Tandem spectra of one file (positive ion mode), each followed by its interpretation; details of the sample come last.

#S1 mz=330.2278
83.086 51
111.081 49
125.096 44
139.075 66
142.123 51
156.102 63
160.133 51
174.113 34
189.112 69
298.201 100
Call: The ion is C17H32NO5+. RT = 8.7 min.
Peak formulas, by exact mass: 298.201 C16H28NO4+ (CH4O lost); 189.112 C9H17O4+ (C8H15NO lost); 174.113 C8H16NO3+ (C9H16O2 lost); 160.133 C8H18NO2+ (C9H14O3 lost); 156.102 C8H14NO2+ (C9H18O3 lost); 142.123 C8H16NO+ (C9H16O4 lost); 139.075 C8H11O2+ (C9H21NO3 lost); 125.096 C8H13O+; 111.081 C7H11O+; 83.086 C6H11+

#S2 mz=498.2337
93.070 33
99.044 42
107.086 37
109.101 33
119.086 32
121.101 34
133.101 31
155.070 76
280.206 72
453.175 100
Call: The ion is C24H36NO10+. RT = 8.6 min.
Peak formulas, by exact mass: 453.175 C22H29O10+ (C2H7N lost); 280.206 C20H26N+; 155.070 C8H11O3+; 133.101 C10H13+; 121.101 C9H13+; 119.086 C9H11+; 109.101 C8H13+; 107.086 C8H11+; 99.044 C5H7O2+; 93.070 C7H9+

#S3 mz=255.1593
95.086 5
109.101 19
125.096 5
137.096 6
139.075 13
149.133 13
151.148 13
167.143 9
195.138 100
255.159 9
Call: The ion is C14H23O4+. RT = 8.6 min.
Peak formulas, by exact mass: 255.159 C14H23O4+ precursor; 195.138 C12H19O2+ (C2H4O2 lost); 167.143 C11H19O+ (C3H4O3 lost); 151.148 C11H19+ (C3H4O4 lost); 149.133 C11H17+ (C3H6O4 lost); 139.075 C8H11O2+ (C6H12O2 lost); 137.096 C9H13O+ (C5H10O3 lost); 125.096 C8H13O+ (C6H10O3 lost); 109.101 C8H13+ (C6H10O4 lost); 95.086 C7H11+ (C7H12O4 lost)

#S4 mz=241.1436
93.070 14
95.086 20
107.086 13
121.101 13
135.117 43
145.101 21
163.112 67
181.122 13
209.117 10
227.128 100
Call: Ion C13H21O4+, likely [M+H]+ of C13H20O4; structure open. RT = 8.7 min.
Peak formulas, by exact mass: 227.128 C12H19O4+ (CH2 lost); 209.117 C12H17O3+ (CH4O lost); 181.122 C11H17O2+ (C2H4O2 lost); 163.112 C11H15O+ (C2H6O3 lost); 145.101 C11H13+ (C2H8O4 lost); 135.117 C10H15+ (C3H6O4 lost); 121.101 C9H13+ (C4H8O4 lost); 107.086 C8H11+ (C5H10O4 lost); 95.086 C7H11+ (C6H10O4 lost); 93.070 C7H9+ (C6H12O4 lost)

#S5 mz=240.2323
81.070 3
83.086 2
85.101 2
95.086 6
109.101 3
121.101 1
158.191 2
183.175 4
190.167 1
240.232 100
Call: The ion is C15H30NO+. RT = 8.6 min.
Peak formulas, by exact mass: 240.232 C15H30NO+ precursor; 183.175 C12H23O+ (C3H7N lost); 158.191 C10H24N+ (C5H6O lost); 121.101 C9H13+ (C6H17NO lost); 109.101 C8H13+ (C7H17NO lost); 95.086 C7H11+ (C8H19NO lost); 85.101 C6H13+ (C9H17NO lost); 83.086 C6H11+ (C9H19NO lost); 81.070 C6H9+ (C9H21NO lost)

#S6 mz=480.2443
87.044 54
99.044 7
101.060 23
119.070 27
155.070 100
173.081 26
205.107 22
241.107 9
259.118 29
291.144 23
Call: Ion C21H38NO11+, likely [M+NH4]+ of C21H34O11; structure open. Likely class: Carboxylic acids and derivatives. RT = 8.7 min.
Peak formulas, by exact mass: 291.144 C13H23O7+ (C8H15NO4 lost); 259.118 C12H19O6+; 241.107 C12H17O5+; 205.107 C9H17O5+; 173.081 C8H13O4+; 155.070 C8H11O3+; 119.070 C5H11O3+; 101.060 C5H9O2+; 99.044 C5H7O2+; 87.044 C4H7O2+
Chance of each structure for C21H34O11 [M+NH4]+: COC(=O)CC(C)OC(=O)CC(C)OC(=O)CC(C)OC(=O)CC(C)OC(=O)CC(C)O (in silico) 18%; other 82%

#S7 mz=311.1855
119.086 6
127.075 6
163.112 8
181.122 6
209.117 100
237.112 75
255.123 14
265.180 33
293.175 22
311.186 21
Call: The ion is C17H27O5+. RT = 8.7 min.
Peak formulas, by exact mass: 311.186 C17H27O5+ precursor; 293.175 C17H25O4+ (H2O lost); 265.180 C16H25O3+ (CH2O2 lost); 255.123 C13H19O5+ (C4H8 lost); 237.112 C13H17O4+ (C4H10O lost); 209.117 C12H17O3+ (C5H10O2 lost); 181.122 C11H17O2+ (C6H10O3 lost); 163.112 C11H15O+ (C6H12O4 lost); 127.075 C7H11O2+ (C10H16O3 lost); 119.086 C9H11+ (C8H16O5 lost)

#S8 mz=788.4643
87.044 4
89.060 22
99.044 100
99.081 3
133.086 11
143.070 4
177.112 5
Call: Ion C36H70NO17+, likely [M+NH4]+ of C36H66O17; structure open. RT = 8.7 min.
Peak formulas, by exact mass: 177.112 C8H17O4+; 143.070 C7H11O3+; 133.086 C6H13O3+; 99.044 C5H7O2+; 89.060 C4H9O2+

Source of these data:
Source given for the study: environmental samples
Acquired on: Q Exactive
Study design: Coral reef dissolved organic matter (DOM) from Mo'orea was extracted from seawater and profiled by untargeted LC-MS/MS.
Method: Q Exactive LC-MS/MS, PPL extract
Setting: coral reef, Mo'orea
Material: seawater DOM (PPL extract)
Data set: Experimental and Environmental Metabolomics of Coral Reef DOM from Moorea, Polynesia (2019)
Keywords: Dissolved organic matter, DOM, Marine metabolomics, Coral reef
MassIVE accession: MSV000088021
